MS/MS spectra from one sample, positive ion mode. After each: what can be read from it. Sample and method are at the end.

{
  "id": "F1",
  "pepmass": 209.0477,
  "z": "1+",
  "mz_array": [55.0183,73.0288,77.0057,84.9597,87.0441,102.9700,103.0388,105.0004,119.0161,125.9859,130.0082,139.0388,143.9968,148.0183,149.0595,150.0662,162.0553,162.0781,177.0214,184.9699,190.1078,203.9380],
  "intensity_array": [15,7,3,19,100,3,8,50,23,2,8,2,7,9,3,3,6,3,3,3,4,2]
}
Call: Ion C7H13O5S+, likely [M+H]+ of C7H12O5S; structure open. (p = 0.96). tR 0.5 min.
Chance of each structure for C7H12O5S [M+H]+: COC(=O)CCS(=O)CCC(=O)O (in silico), p=0.20 | none of these, p=0.80
Fragment ions: 119.0161 C4H7O2S+ loss of C3H6O3 | 105.0004 C3H5O2S+ | 103.0388 C4H7O3+ | 87.0441 C4H7O2+ | 73.0288 C3H5O2+ | 55.0183 C3H3O+

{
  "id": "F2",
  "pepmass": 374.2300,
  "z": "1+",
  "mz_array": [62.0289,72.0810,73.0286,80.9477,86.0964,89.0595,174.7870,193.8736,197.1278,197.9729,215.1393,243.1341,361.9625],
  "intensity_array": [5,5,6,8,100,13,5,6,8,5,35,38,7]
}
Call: Ion C17H32N3O6+, likely [M+H]+ of C17H31N3O6; structure open. (p = 0.92). tR 2.0 min.
Fragment ions: 243.1341 C11H19N2O4+ | 215.1393 C10H19N2O3+ | 197.1278 C10H17N2O2+ | 89.0595 C4H9O2+ | 86.0964 C5H12N+ | 73.0286 C3H5O2+ | 72.0810 C4H10N+

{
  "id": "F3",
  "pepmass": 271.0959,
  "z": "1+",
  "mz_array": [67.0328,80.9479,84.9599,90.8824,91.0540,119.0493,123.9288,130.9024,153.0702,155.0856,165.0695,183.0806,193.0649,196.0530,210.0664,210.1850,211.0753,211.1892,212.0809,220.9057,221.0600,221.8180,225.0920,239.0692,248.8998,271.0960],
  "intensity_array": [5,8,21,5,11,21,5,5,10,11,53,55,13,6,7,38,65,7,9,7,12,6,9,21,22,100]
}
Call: Ion formula C16H15O4+; adduct and structure open. (p = 1.00). tR 2.6 min.
Fragment ions: 271.0960 C16H15O4+ (precursor) | 239.0692 C15H11O3+ loss of CH4O | 225.0920 C15H13O2+ loss of CH2O2 | 221.0600 C15H9O2+ loss of CH6O2 | 211.0753 C14H11O2+ loss of C2H4O2 | 210.0664 C14H10O2+• | 193.0649 C14H9O+ loss of C2H6O3 | 183.0806 C13H11O+ loss of C3H4O3 | 165.0695 C13H9+ | 155.0856 C12H11+ | 153.0702 C12H9+ | 119.0493 C8H7O+ | 91.0540 C7H7+

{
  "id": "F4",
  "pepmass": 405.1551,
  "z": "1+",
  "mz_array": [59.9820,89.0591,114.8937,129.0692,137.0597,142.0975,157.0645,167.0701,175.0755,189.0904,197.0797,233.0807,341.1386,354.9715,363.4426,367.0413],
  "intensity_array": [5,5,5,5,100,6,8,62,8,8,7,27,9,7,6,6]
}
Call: Ion C21H25O8+, likely [M+H]+ of C21H24O8; structure open. (p = 0.98). tR 2.6 min.
Fragment ions: 341.1386 C20H21O5+ loss of CH2O2 + H2O | 233.0807 C13H13O4+ | 189.0904 C12H13O2+ | 175.0755 C11H11O2+ | 167.0701 C9H11O3+ | 157.0645 C11H9O+ | 137.0597 C8H9O2+ | 129.0692 C10H9+ | 89.0591 C4H9O2+

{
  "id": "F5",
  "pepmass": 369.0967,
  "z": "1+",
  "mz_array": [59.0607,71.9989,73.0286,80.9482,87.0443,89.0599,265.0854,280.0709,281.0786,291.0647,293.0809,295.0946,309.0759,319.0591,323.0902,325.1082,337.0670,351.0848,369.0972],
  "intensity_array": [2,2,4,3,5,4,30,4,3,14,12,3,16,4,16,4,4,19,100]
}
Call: Ion C20H17O7+, likely [M+H]+ of C20H16O7; structure open. (p = 0.94). tR 2.7 min.
Fragment ions: 369.0972 C20H17O7+ (precursor) | 351.0848 C20H15O6+ loss of H2O | 325.1082 C19H17O5+ loss of CO2 | 323.0902 C19H15O5+ loss of CH2O2 | 319.0591 C19H11O5+ loss of CH6O2 | 309.0759 C18H13O5+ loss of C2H4O2 | 293.0809 C18H13O4+ loss of C2H4O3 | 291.0647 C18H11O4+ loss of C2H6O3 | 265.0854 C17H13O3+ | 89.0599 C4H9O2+ | 87.0443 C4H7O2+ | 73.0286 C3H5O2+

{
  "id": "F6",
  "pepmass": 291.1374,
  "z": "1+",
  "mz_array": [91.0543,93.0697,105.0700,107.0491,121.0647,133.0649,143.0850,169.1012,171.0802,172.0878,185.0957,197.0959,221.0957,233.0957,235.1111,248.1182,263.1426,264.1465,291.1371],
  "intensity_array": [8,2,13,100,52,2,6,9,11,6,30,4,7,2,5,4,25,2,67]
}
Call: Ion formula C20H19O2+; adduct and structure open. (p = 0.98). tR 2.8 min.
Fragment ions: 291.1371 C20H19O2+ (precursor) | 263.1426 C19H19O+ loss of CO | 235.1111 C17H15O+ loss of C3H4O | 221.0957 C16H13O+ loss of C4H6O | 185.0957 C13H13O+ | 171.0802 C12H11O+ | 169.1012 C13H13+ | 143.0850 C11H11+ | 121.0647 C8H9O+ | 107.0491 C7H7O+ | 105.0700 C8H9+ | 91.0543 C7H7+

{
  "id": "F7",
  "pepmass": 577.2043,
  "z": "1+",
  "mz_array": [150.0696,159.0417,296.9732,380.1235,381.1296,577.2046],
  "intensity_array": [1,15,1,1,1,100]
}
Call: Ion C30H34NaO10+, likely [M+Na]+ of C30H34O10; structure open. This ion alone may not settle the call. (p = 0.92). tR 2.8 min.
Fragment ions: 577.2046 C30H34NaO10+ (precursor) | 381.1296 C20H22NaO6+ | 159.0417 C8H8NaO2+

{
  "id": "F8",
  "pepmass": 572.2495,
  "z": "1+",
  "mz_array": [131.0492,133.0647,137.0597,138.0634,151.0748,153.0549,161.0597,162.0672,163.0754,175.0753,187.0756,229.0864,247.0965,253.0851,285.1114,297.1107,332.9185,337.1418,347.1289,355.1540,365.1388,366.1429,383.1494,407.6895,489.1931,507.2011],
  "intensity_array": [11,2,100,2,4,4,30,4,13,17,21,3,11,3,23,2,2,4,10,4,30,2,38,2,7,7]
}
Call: Ion C30H38NO10+, likely [M+NH4]+ of C30H34O10; structure open. (p = 1.00). tR 2.9 min.
Fragment ions: 507.2011 C29H31O8+ loss of CH7NO2 | 489.1931 C29H29O7+ loss of CH9NO3 | 383.1494 C22H23O6+ | 365.1388 C22H21O5+ | 347.1289 C22H19O4+ | 337.1418 C21H21O4+ | 285.1114 C17H17O4+ | 247.0965 C14H15O4+ | 187.0756 C12H11O2+ | 175.0753 C11H11O2+ | 163.0754 C10H11O2+ | 161.0597 C10H9O2+ | 153.0549 C8H9O3+ | 151.0748 C9H11O2+ | 137.0597 C8H9O2+ | 131.0492 C9H7O+

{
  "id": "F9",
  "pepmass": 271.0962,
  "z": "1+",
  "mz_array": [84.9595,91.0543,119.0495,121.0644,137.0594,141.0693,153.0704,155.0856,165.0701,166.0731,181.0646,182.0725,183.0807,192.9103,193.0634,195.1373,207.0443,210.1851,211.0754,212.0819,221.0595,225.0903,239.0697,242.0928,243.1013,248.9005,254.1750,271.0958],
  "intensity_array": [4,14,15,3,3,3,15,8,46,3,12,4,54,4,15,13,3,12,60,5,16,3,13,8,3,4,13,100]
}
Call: Ion C16H15O4+, likely [M+H]+ of C16H14O4; structure open. (p = 0.92). tR 2.9 min.
Chance of each structure for C16H14O4 [M+H]+: COc1cc(C=Cc2ccc(O)c(C=O)c2)ccc1O, p=0.12 | COc1cc(C=Cc2ccc(O)cc2)cc(C=O)c1O (in silico), p=0.05 | none of these, p=0.83
Fragment ions: 271.0958 C16H15O4+ (precursor) | 243.1013 C15H15O3+ loss of CO | 242.0928 C15H14O3+• | 239.0697 C15H11O3+ loss of CH4O | 225.0903 C15H13O2+ loss of CH2O2 | 221.0595 C15H9O2+ loss of CH6O2 | 211.0754 C14H11O2+ loss of C2H4O2 | 183.0807 C13H11O+ loss of C3H4O3 | 181.0646 C13H9O+ loss of C3H6O3 | 165.0701 C13H9+ | 155.0856 C12H11+ | 153.0704 C12H9+ | 141.0693 C11H9+ | 137.0594 C8H9O2+ | 121.0644 C8H9O+ | 119.0495 C8H7O+ | 91.0543 C7H7+

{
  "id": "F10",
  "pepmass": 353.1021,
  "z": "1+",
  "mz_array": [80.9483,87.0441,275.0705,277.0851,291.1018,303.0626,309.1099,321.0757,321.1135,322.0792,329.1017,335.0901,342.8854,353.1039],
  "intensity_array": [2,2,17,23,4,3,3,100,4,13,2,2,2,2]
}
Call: Ion C20H17O6+, likely [M+H]+ of C20H16O6; structure open. (p = 0.96). tR 3.1 min.
Fragment ions: 353.1039 C20H17O6+ (precursor) | 321.0757 C19H13O5+ loss of CH4O | 277.0851 C18H13O3+ loss of C2H4O3 | 275.0705 C18H11O3+ loss of C2H6O3

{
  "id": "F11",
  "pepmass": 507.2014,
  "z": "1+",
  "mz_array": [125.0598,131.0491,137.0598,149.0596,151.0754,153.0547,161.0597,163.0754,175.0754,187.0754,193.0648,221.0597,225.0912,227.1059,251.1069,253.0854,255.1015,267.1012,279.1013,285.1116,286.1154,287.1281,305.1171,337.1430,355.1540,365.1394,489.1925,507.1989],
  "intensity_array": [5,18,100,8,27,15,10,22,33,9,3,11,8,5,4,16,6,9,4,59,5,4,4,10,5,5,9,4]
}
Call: Ion C29H31O8+, likely [M+H]+ of C29H30O8; structure open. (p = 0.93). tR 3.1 min.
Fragment ions: 507.1989 C29H31O8+ (precursor) | 489.1925 C29H29O7+ loss of H2O | 365.1394 C22H21O5+ | 355.1540 C21H23O5+ | 337.1430 C21H21O4+ | 287.1281 C17H19O4+ | 285.1116 C17H17O4+ | 267.1012 C17H15O3+ | 255.1015 C16H15O3+ | 253.0854 C16H13O3+ | 227.1059 C15H15O2+ | 225.0912 C15H13O2+ | 221.0597 C15H9O2+ | 187.0754 C12H11O2+ | 175.0754 C11H11O2+ | 163.0754 C10H11O2+ | 161.0597 C10H9O2+ | 153.0547 C8H9O3+ | 151.0754 C9H11O2+ | 149.0596 C9H9O2+ | 137.0598 C8H9O2+ | 131.0491 C9H7O+ | 125.0598 C7H9O2+

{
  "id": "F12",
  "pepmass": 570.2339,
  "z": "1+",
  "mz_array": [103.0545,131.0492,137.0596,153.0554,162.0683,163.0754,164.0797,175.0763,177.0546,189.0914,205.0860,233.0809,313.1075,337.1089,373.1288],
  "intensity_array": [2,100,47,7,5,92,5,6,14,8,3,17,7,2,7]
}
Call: Ion C30H36NO10+, likely [M+NH4]+ of C30H32O10; structure open. (p = 0.99). tR 3.2 min.
Fragment ions: 373.1288 C20H21O7+ | 313.1075 C18H17O5+ | 233.0809 C13H13O4+ | 189.0914 C12H13O2+ | 177.0546 C10H9O3+ | 175.0763 C11H11O2+ | 163.0754 C10H11O2+ | 153.0554 C8H9O3+ | 137.0596 C8H9O2+ | 131.0492 C9H7O+

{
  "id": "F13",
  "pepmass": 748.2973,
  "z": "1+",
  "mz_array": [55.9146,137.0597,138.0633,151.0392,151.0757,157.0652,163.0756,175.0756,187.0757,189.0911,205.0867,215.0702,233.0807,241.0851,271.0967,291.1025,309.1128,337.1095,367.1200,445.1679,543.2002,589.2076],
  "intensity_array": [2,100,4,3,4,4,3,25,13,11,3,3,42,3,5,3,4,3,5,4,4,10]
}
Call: Ion C40H46NO13+, likely [M+NH4]+ of C40H42O13; structure open. (p = 0.98). tR 3.2 min.
Fragment ions: 589.2076 C33H33O10+ | 271.0967 C16H15O4+ | 233.0807 C13H13O4+ | 189.0911 C12H13O2+ | 187.0757 C12H11O2+ | 175.0756 C11H11O2+ | 157.0652 C11H9O+ | 151.0757 C9H11O2+ | 137.0597 C8H9O2+

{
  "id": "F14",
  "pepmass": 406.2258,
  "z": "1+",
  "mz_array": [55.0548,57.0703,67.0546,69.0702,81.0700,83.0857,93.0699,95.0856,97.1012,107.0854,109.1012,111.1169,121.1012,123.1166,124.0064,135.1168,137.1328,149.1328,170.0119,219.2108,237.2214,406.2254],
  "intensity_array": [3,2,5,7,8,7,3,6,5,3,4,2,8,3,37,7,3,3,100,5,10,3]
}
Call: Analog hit: FA 16:1 amide of alanine | [M+H]+ | delta +79.9568 | +O3S. Likely C19H35NO6S, observed as [M+H]+. The scaffold is a hypothesis. tR 3.3 min.
Fragment ions: 406.2254 C19H36NO6S+ (precursor) | 237.2214 C16H29O+ | 219.2108 C16H27+ | 170.0119 C3H8NO5S+ | 149.1328 C11H17+ | 137.1328 C10H17+ | 135.1168 C10H15+ | 123.1166 C9H15+ | 121.1012 C9H13+ | 111.1169 C8H15+ | 109.1012 C8H13+ | 107.0854 C8H11+ | 97.1012 C7H13+ | 95.0856 C7H11+ | 93.0699 C7H9+ | 83.0857 C6H11+ | 81.0700 C6H9+

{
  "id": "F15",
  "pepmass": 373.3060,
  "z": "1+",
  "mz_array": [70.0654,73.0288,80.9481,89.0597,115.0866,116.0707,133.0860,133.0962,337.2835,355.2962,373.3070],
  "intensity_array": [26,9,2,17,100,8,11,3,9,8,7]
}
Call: Ion C20H41N2O4+, likely [M+H]+ of C20H40N2O4; structure open. (p = 0.97). tR 3.5 min.
Fragment ions: 373.3070 C20H41N2O4+ (precursor) | 355.2962 C20H39N2O3+ loss of H2O | 337.2835 C20H37N2O2+ loss of 2 H2O | 116.0707 C5H10NO2+ | 115.0866 C5H11N2O+ | 73.0288 C3H5O2+ | 70.0654 C4H8N+

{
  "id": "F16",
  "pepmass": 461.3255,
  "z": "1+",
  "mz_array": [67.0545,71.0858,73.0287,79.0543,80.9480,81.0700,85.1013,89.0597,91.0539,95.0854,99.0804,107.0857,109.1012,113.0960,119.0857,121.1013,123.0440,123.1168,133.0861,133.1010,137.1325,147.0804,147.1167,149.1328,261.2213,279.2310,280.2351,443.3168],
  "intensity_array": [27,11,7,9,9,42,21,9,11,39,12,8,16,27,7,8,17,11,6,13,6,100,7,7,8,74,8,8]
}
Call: Ion formula probably C28H45O5+. (p = 0.80). tR 5.2 min.
Fragment ions: 443.3168 C28H43O4+ loss of H2O | 279.2310 C18H31O2+ | 261.2213 C18H29O+ | 149.1328 C11H17+ | 147.1167 C11H15+ | 147.0804 C10H11O+ | 137.1325 C10H17+ | 133.1010 C10H13+ | 123.1168 C9H15+ | 123.0440 C7H7O2+ | 121.1013 C9H13+ | 119.0857 C9H11+ | 113.0960 C7H13O+ | 109.1012 C8H13+ | 107.0857 C8H11+ | 99.0804 C6H11O+ | 95.0854 C7H11+ | 91.0539 C7H7+ | 85.1013 C6H13+ | 81.0700 C6H9+ | 79.0543 C6H7+ | 73.0287 C3H5O2+ | 71.0858 C5H11+ | 67.0545 C5H7+

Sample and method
Source given for the study: environmental samples
Mass spectrometer: Q Exactive
Preparation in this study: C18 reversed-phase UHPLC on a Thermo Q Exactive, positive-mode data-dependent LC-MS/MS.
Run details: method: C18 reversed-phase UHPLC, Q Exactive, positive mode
Data set: EMP 500 Metabolomics
